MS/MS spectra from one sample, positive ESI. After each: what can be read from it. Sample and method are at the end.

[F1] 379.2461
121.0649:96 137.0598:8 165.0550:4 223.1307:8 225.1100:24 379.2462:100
Unassigned. tR 210 s.

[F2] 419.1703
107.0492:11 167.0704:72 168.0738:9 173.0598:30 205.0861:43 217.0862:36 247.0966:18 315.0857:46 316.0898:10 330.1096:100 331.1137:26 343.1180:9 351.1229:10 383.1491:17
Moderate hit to syringaresinol, COc1cc(C2OCC3C(c4cc(OC)c(O)c(OC)c4)OCC23)cc(OC)c1O; C22H26O8 as [M+H]+. The formula is firmer than the structure. Belongs to Lignans, neolignans and related compounds > Furanoid lignans. tR 197 s.
Peak assignments: 107.0492 C7H7O+ | 167.0704 C9H11O3+ | 173.0598 C11H9O2+ | 205.0861 C12H13O3+ | 217.0862 C13H13O3+ | 247.0966 C14H15O4+ | 315.0857 C17H15O6+ | 330.1096 C18H18O6+• | 343.1180 C19H19O6+ | 351.1229 C21H19O5+

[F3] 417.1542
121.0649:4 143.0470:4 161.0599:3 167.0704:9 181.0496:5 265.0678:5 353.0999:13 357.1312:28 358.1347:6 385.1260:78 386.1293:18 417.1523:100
C20H26NaO8+; most likely C20H26O8 as [M+Na]+. No structure assigned. Estimated probability 0.95. tR 200 s.
Peak assignments: 121.0649 C8H9O+ | 143.0470 C8H8NaO+ | 161.0599 C10H9O2+ | 167.0704 C9H11O3+ | 181.0496 C9H9O4+ | 265.0678 C11H14NaO6+ | 357.1312 C18H22NaO6+ | 385.1260 C19H22NaO7+ | 417.1523 C20H26NaO8+ (precursor)

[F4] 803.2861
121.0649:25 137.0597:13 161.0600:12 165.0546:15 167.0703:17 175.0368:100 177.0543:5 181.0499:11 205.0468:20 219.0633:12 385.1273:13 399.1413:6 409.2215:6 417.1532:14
Unassigned. tR 207 s.

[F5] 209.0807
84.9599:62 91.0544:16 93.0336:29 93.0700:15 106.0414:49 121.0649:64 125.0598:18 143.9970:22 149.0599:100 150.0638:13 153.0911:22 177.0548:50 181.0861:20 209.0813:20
Composition C11H13O4+; not identified further. Estimated probability 1.00. tR 205 s.
Peak assignments: 91.0544 C7H7+ | 93.0336 C6H5O+ | 93.0700 C7H9+ | 106.0414 C7H6O+• | 121.0649 C8H9O+ | 125.0598 C7H9O2+ | 149.0599 C9H9O2+ | 153.0911 C9H13O2+ | 177.0548 C10H9O3+ | 181.0861 C10H13O3+ | 209.0813 C11H13O4+ (precursor)

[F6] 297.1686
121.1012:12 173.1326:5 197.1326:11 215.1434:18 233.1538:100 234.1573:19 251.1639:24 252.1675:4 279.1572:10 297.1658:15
C16H25O5+; most likely C16H24O5 as [M+H]+. No structure assigned. Estimated probability 0.85. tR 196 s.
Peak assignments: 121.1012 C9H13+ | 173.1326 C13H17+ | 197.1326 C15H17+ | 215.1434 C15H19O+ | 233.1538 C15H21O2+ | 251.1639 C15H23O3+

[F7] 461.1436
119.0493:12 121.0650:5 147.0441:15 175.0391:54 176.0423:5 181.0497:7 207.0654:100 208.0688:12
Unknown. tR 203 s.

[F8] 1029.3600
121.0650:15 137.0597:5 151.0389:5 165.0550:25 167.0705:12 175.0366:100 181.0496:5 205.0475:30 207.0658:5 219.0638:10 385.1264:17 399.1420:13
Not annotated. tR 213 s.

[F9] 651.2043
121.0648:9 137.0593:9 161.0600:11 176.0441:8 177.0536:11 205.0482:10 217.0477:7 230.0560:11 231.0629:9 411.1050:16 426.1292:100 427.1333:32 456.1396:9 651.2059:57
C32H36NaO13+; most likely C32H36O13 as [M+Na]+. No structure assigned. Class: Furanoid lignans. Estimated probability 0.99. tR 203 s.
Peak assignments: 121.0648 C8H9O+ | 137.0593 C8H9O2+ | 161.0600 C10H9O2+ | 205.0482 C9H10NaO4+ | 217.0477 C10H10NaO4+ | 230.0560 C11H11NaO4+• | 231.0629 C11H12NaO4+ | 411.1050 C20H20NaO8+ | 651.2059 C32H36NaO13+ (precursor)

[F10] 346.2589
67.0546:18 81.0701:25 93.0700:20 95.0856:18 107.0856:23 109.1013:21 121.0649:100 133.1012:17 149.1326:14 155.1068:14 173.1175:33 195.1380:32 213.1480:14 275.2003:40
C18H36NO5+; most likely C18H32O5 as [M+NH4]+. No structure assigned. Estimated probability 0.92. tR 217 s.
Peak assignments: 67.0546 C5H7+ | 81.0701 C6H9+ | 93.0700 C7H9+ | 95.0856 C7H11+ | 107.0856 C8H11+ | 109.1013 C8H13+ | 121.0649 C8H9O+ | 133.1012 C10H13+ | 149.1326 C11H17+ | 155.1068 C9H15O2+ | 173.1175 C9H17O3+ | 213.1480 C12H21O3+ | 275.2003 C18H27O2+

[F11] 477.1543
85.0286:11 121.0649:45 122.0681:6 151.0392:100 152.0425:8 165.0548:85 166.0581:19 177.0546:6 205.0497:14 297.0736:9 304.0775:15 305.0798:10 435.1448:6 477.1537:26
No annotation. tR 212 s.

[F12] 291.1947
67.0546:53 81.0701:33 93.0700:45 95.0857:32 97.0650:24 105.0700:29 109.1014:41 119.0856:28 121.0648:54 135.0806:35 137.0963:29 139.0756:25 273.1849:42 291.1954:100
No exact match. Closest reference: FA 18:2;O3 ([M+H-2H2O]+ 293.2111), shifted by -2.0157 (-H2). That gives C18H27O3+. Treat the relationship as a lead only. tR 213 s.
Peak assignments: 67.0546 C5H7+ | 81.0701 C6H9+ | 93.0700 C7H9+ | 95.0857 C7H11+ | 97.0650 C6H9O+ | 105.0700 C8H9+ | 109.1014 C8H13+ | 119.0856 C9H11+ | 121.0648 C8H9O+ | 135.0806 C9H11O+ | 137.0963 C9H13O+ | 273.1849 C18H25O2+ | 291.1954 C18H27O3+ (precursor)

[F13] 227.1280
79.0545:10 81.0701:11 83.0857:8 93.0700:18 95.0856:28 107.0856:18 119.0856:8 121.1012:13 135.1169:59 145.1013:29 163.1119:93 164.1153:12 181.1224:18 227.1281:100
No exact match. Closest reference: Dodecanedioic acid, O=C(O)CCCCCCCCCCC(=O)O ([M+H]+ 231.1591), shifted by -4.0313 (-H4). So [M+H]+ of C12H18O4. The scaffold is a hypothesis. tR 201 s.
Peak assignments: 79.0545 C6H7+ | 81.0701 C6H9+ | 83.0857 C6H11+ | 93.0700 C7H9+ | 95.0856 C7H11+ | 107.0856 C8H11+ | 119.0856 C9H11+ | 121.1012 C9H13+ | 135.1169 C10H15+ | 145.1013 C11H13+ | 163.1119 C11H15O+ | 181.1224 C11H17O2+ | 227.1281 C12H19O4+ (precursor)

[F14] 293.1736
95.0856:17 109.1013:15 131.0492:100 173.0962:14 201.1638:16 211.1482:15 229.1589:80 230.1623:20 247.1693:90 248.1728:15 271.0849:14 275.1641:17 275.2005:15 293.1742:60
C17H25O4+; most likely C17H24O4 as [M+H]+. No structure assigned. Estimated probability 0.93. tR 199 s.
Peak assignments: 95.0856 C7H11+ | 109.1013 C8H13+ | 131.0492 C9H7O+ | 173.0962 C12H13O+ | 201.1638 C15H21+ | 211.1482 C16H19+ | 229.1589 C16H21O+ | 247.1693 C16H23O2+ | 275.1641 C17H23O3+ | 293.1742 C17H25O4+ (precursor)
Ranked candidates for C17H24O4 [M+H]+: Aquilarabietic acid K, CC1(C(=O)O)CCCC2(C)C3CCC(=O)CC3C(=O)CC12: 40% | CC1(C(=O)O)CCCC2(C)C1CCC13OC1C(=O)CCC23: 6% | CC1(C(=O)O)CCCC2(C)C1CCC1=CC(=O)CCC12O: 5% | other: 49%

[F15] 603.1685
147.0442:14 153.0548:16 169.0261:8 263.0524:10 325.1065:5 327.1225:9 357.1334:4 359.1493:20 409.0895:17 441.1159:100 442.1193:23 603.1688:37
C27H32NaO14+; most likely C27H32O14 as [M+Na]+. No structure assigned. Estimated probability 0.96. tR 200 s.
Peak assignments: 147.0442 C9H7O2+ | 153.0548 C8H9O3+ | 169.0261 C9H6NaO2+ | 263.0524 C11H12NaO6+ | 357.1334 C20H21O6+ | 359.1493 C20H23O6+ | 409.0895 C20H18NaO8+ | 441.1159 C21H22NaO9+ | 603.1688 C27H32NaO14+ (precursor)

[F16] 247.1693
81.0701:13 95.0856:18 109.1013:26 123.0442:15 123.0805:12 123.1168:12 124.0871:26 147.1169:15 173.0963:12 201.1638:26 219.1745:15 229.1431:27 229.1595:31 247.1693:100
Composition C16H23O2+; not identified further. Estimated probability 1.00. tR 209 s.
Peak assignments: 81.0701 C6H9+ | 95.0856 C7H11+ | 109.1013 C8H13+ | 123.0442 C7H7O2+ | 123.0805 C8H11O+ | 123.1168 C9H15+ | 147.1169 C11H15+ | 173.0963 C12H13O+ | 201.1638 C15H21+ | 219.1745 C15H23O+ | 229.1595 C16H21O+ | 247.1693 C16H23O2+ (precursor)

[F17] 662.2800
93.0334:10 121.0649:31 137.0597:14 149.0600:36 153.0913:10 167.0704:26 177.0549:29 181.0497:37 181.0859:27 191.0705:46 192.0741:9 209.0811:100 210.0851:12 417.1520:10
C33H44NO13+; most likely C33H40O13 as [M+NH4]+. No structure assigned. Estimated probability 0.99. tR 207 s.
Peak assignments: 93.0334 C6H5O+ | 121.0649 C8H9O+ | 137.0597 C8H9O2+ | 149.0600 C9H9O2+ | 153.0913 C9H13O2+ | 167.0704 C9H11O3+ | 177.0549 C10H9O3+ | 181.0497 C9H9O4+ | 181.0859 C10H13O3+ | 191.0705 C11H11O3+ | 209.0811 C11H13O4+

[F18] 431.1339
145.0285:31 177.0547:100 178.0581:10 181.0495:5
C22H23O9+; most likely C22H22O9 as [M+H]+. No structure assigned. Estimated probability 0.97. tR 203 s.
Peak assignments: 145.0285 C9H5O2+ | 177.0547 C10H9O3+ | 181.0495 C9H9O4+
Ranked candidates for C22H22O9 [M+H]+: COc1cc(C=CC(=O)OCC(CO)OC(=O)C=Cc2ccc(O)c(O)c2)ccc1O: 25% | COc1cc(C=CC(=O)OCC(O)COC(=O)C=Cc2ccc(O)c(O)c2)ccc1O (in silico): 9% | other: 66%

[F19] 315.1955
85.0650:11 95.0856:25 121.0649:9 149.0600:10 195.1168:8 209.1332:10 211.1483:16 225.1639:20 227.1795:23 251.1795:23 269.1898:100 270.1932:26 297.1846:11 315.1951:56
Composition C20H27O3+; not identified further. Estimated probability 1.00. tR 208 s.
Peak assignments: 85.0650 C5H9O+ | 95.0856 C7H11+ | 121.0649 C8H9O+ | 149.0600 C9H9O2+ | 195.1168 C15H15+ | 209.1332 C16H17+ | 211.1483 C16H19+ | 225.1639 C17H21+ | 227.1795 C17H23+ | 251.1795 C19H23+ | 269.1898 C19H25O+ | 297.1846 C20H25O2+ | 315.1951 C20H27O3+ (precursor)

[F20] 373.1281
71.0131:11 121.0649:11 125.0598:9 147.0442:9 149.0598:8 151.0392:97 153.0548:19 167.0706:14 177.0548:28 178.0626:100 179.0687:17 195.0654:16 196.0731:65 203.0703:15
C20H21O7+; most likely C20H20O7 as [M+H]+. No structure assigned. Estimated probability 0.90. tR 193 s.
Peak assignments: 71.0131 C3H3O2+ | 121.0649 C8H9O+ | 125.0598 C7H9O2+ | 147.0442 C9H7O2+ | 149.0598 C9H9O2+ | 151.0392 C8H7O3+ | 153.0548 C8H9O3+ | 167.0706 C9H11O3+ | 177.0548 C10H9O3+ | 178.0626 C10H10O3+• | 195.0654 C10H11O4+ | 196.0731 C10H12O4+• | 203.0703 C12H11O3+
Ranked candidates for C20H20O7 [M+H]+: COc1cc(C(=O)C(CO)Oc2ccc(C=CC=O)cc2OC)ccc1O (in silico): 18% | other: 82%

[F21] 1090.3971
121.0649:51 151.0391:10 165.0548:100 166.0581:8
C48H68NO27+; most likely C48H64O27 as [M+NH4]+. No structure assigned. Class: Saccharolipids. Estimated probability 0.92. tR 198 s.
Peak assignments: 121.0649 C8H9O+ | 151.0391 C8H7O3+ | 165.0548 C9H9O3+
Ranked candidates for C48H64O27 [M+NH4]+: Oleonuezhenide, CC=C1C(OC2OC(CO)C(O)C(O)C2O)OC=C(C(=O)OC)C1CC(=O)OCC1OC(OCCc2ccc(O)cc2)C(OC(=O)CC2C(C(=O)OC)=COC(OC3OC(CO)C(O)C(O)C3O)C2=CC)C(O)C1O: 14% | CC=C1C(OC2OC(CO)C(O)C(O)C2O)OC=C(C(=O)OC)C1CC(=O)OCC1OC(OCCc2ccc(O)cc2)C(O)C(O)C1OC(=O)CC1C(C(=O)OC)=COC(OC2OC(CO)C(O)C(O)C2O)C1=CC: 10% | CC=C1C(OC2OC(CO)C(O)C(O)C2O)OC=C(C(=O)OC)C1CC(=O)Oc1ccc(CCOC2OC(CCC(=O)OC3C(C(=O)OC)=COC(OC4OC(CO)C(O)C(O)C4O)C3=CC)C(O)C(O)C2O)cc1: 6% | CC=C1C(OC2OC(CO)C(O)C(O)C2O)OC=C(C(=O)OC)C1CC(=O)OCCc1ccc(OC2OC(COC(=O)CC3C(C(=O)OC)=COC(OC4OC(CO)C(O)C(O)C4O)C3=CC)C(O)C(O)C2O)cc1: 4% | CC=C1C(OC2OC(CO)C(O)C(O)C2O)OC=C(C(=O)OC)C1CC(=O)OC1C(O)C(CO)OC(OC2OC=C(C(=O)OC)C(CC(=O)OCC3OC(OCCc4ccc(O)cc4)C(O)C(O)C3O)C2=CC)C1O: 3% | other: 63%

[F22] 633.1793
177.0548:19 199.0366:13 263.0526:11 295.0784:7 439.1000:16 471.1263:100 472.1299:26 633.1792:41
C28H34NaO15+; most likely C28H34O15 as [M+Na]+. No structure assigned. Estimated probability 0.99. tR 204 s.
Peak assignments: 177.0548 C10H9O3+ | 199.0366 C10H8NaO3+ | 263.0526 C11H12NaO6+ | 295.0784 C12H16NaO7+ | 439.1000 C21H20NaO9+ | 471.1263 C22H24NaO10+ | 633.1792 C28H34NaO15+ (precursor)
Ranked candidates for C28H34O15 [M+Na]+: COC(=O)CC1C(C(=O)OC)=COC(OC2OC(CO)C(O)C(O)C2O)C1=CCOC(=O)C=Cc1ccc(O)c(OC)c1 (in silico): 15% | other: 85%

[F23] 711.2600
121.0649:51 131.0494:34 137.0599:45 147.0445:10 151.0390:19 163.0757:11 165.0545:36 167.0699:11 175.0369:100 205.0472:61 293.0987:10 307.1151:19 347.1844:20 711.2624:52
C35H44NaO14+; most likely C35H44O14 as [M+Na]+. No structure assigned. Estimated probability 0.91. tR 199 s.
Peak assignments: 121.0649 C8H9O+ | 131.0494 C9H7O+ | 137.0599 C8H9O2+ | 147.0445 C9H7O2+ | 151.0390 C8H7O3+ | 163.0757 C10H11O2+ | 165.0545 C9H9O3+ | 167.0699 C9H11O3+ | 175.0369 C8H8NaO3+ | 205.0472 C9H10NaO4+ | 293.0987 C13H18NaO6+ | 307.1151 C14H20NaO6+ | 711.2624 C35H44NaO14+ (precursor)

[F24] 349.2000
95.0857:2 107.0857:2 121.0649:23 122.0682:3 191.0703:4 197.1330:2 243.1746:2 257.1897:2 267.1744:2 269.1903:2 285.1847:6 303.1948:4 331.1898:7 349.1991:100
Composition C20H29O5+; not identified further. Estimated probability 1.00. tR 215 s.
Peak assignments: 95.0857 C7H11+ | 107.0857 C8H11+ | 121.0649 C8H9O+ | 191.0703 C11H11O3+ | 197.1330 C15H17+ | 243.1746 C17H23O+ | 257.1897 C18H25O+ | 267.1744 C19H23O+ | 269.1903 C19H25O+ | 285.1847 C19H25O2+ | 303.1948 C19H27O3+ | 331.1898 C20H27O4+ | 349.1991 C20H29O5+ (precursor)

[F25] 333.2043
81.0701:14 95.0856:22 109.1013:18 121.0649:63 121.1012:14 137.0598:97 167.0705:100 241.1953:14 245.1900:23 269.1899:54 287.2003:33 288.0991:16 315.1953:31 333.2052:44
C20H29O4+; most likely C20H28O4 as [M+H]+. No structure assigned. Estimated probability 0.94. tR 218 s.
Peak assignments: 81.0701 C6H9+ | 95.0856 C7H11+ | 109.1013 C8H13+ | 121.0649 C8H9O+ | 121.1012 C9H13+ | 137.0598 C8H9O2+ | 167.0705 C9H11O3+ | 241.1953 C18H25+ | 245.1900 C17H25O+ | 269.1899 C19H25O+ | 287.2003 C19H27O2+ | 315.1953 C20H27O3+ | 333.2052 C20H29O4+ (precursor)

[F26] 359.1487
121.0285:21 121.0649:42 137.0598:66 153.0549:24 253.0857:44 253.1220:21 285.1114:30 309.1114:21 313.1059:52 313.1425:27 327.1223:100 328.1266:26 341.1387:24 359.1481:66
C20H23O6+; most likely C20H22O6 as [M+H]+. No structure assigned. Class: 2-arylbenzofuran flavonoids. Estimated probability 0.95. tR 194 s.
Peak assignments: 121.0285 C7H5O2+ | 121.0649 C8H9O+ | 137.0598 C8H9O2+ | 153.0549 C8H9O3+ | 253.0857 C16H13O3+ | 253.1220 C17H17O2+ | 285.1114 C17H17O4+ | 309.1114 C19H17O4+ | 313.1059 C18H17O5+ | 313.1425 C19H21O4+ | 327.1223 C19H19O5+ | 341.1387 C20H21O5+ | 359.1481 C20H23O6+ (precursor)
Ranked candidates for C20H22O6 [M+H]+: COc1cc(-c2cc3cc(CCCO)cc(OC)c3o2)cc(OC)c1O: 49% | other: 51%

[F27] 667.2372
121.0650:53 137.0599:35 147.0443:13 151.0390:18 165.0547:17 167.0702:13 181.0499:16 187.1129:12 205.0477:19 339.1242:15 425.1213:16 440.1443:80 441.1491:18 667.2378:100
C33H40NaO13+; most likely C33H40O13 as [M+Na]+. No structure assigned. Another ion of the same compound would help confirm this. Estimated probability 0.93. tR 206 s.
Peak assignments: 121.0650 C8H9O+ | 137.0599 C8H9O2+ | 147.0443 C9H7O2+ | 151.0390 C8H7O3+ | 165.0547 C9H9O3+ | 167.0702 C9H11O3+ | 181.0499 C9H9O4+ | 187.1129 C13H15O+ | 205.0477 C9H10NaO4+ | 339.1242 C20H19O5+ | 667.2378 C33H40NaO13+ (precursor)

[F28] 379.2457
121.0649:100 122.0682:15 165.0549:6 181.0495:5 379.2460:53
Not annotated. tR 199 s.

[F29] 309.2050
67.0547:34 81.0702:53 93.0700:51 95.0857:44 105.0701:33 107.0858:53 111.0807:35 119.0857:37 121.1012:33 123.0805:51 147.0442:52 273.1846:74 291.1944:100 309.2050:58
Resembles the [M+H-2H2O]+ spectrum of FA 18:2;O3 (m/z 293.2111); the precursor differs by +O. That gives C18H29O4+. The scaffold is a hypothesis. tR 204 s.
Peak assignments: 67.0547 C5H7+ | 81.0702 C6H9+ | 93.0700 C7H9+ | 95.0857 C7H11+ | 105.0701 C8H9+ | 107.0858 C8H11+ | 111.0807 C7H11O+ | 119.0857 C9H11+ | 121.1012 C9H13+ | 123.0805 C8H11O+ | 273.1846 C18H25O2+ | 291.1944 C18H27O3+ | 309.2050 C18H29O4+ (precursor)

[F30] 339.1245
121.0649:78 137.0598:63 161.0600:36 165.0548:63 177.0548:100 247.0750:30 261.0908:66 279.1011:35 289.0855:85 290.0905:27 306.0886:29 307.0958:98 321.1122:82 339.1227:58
Composition C20H19O5+; not identified further. Estimated probability 1.00. tR 204 s.
Peak assignments: 121.0649 C8H9O+ | 137.0598 C8H9O2+ | 161.0600 C10H9O2+ | 165.0548 C9H9O3+ | 177.0548 C10H9O3+ | 247.0750 C17H11O2+ | 261.0908 C18H13O2+ | 279.1011 C18H15O3+ | 289.0855 C19H13O3+ | 306.0886 C19H14O4+• | 307.0958 C19H15O4+ | 321.1122 C20H17O4+ | 339.1227 C20H19O5+ (precursor)

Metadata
Instrument: Q Exactive
Material: bedding
Run type: medium control
Dataset: ONR RatStudy
Keywords: Sleep Deprivation
